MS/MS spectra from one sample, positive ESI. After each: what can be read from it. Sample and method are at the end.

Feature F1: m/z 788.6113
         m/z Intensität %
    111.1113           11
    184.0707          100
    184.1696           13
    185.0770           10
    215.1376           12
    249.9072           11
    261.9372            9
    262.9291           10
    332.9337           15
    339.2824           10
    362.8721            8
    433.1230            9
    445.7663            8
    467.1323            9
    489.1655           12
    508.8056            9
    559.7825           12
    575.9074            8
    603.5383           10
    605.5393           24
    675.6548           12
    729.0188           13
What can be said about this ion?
Lipid: PC 36:1 (C44H86NO8P, [M+H]+). Elutes at 13.5 min.
Annotated peaks: 184.1696 C11H22NO+

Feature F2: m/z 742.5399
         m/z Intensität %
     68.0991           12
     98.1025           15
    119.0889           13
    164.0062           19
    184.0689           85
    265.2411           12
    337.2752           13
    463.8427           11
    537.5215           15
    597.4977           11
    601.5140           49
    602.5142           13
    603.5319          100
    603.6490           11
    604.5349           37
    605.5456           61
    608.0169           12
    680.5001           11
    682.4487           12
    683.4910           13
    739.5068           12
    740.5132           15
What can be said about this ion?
The ion is C41H77NO8P+. Likely class: Glycerophospholipids. Elutes at 13.3 min.
Annotated peaks: 537.5215 C35H69O3+; 597.4977 C36H70O4P+; 601.5140 C39H69O4+; 602.5142 C38H68NO4+; 603.5319 C39H71O4+; 605.5456 C39H73O4+; 680.5001 C39H71NO6P+

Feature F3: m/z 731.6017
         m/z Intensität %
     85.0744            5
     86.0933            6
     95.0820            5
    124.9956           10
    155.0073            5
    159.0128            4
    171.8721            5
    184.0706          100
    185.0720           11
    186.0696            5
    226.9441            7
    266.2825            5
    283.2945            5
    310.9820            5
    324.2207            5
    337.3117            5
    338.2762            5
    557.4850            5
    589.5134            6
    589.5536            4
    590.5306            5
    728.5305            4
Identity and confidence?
Lipid: SM 36:1;O2 (C41H83N2O6P, [M+H]+). Sum composition; the individual chains are not resolved. Elutes at 13.3 min.
Annotated peaks: 85.0744 C4H9N2+; 266.2825 C18H36N+; 337.3117 C22H41O2+

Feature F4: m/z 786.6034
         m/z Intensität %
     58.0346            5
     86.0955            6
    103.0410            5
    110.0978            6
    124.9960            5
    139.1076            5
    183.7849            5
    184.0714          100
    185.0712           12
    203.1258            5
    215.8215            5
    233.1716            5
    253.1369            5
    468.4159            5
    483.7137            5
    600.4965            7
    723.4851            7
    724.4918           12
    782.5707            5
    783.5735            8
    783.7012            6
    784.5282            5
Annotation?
The ion is C44H85NO8P+. Elutes at 11.5 min.
Annotated peaks: 86.0955 C5H12N+; 203.1258 C10H19O4+

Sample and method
Instrument: maXis
Run type: blank
Dataset: 3D WinCF Tubes
Repository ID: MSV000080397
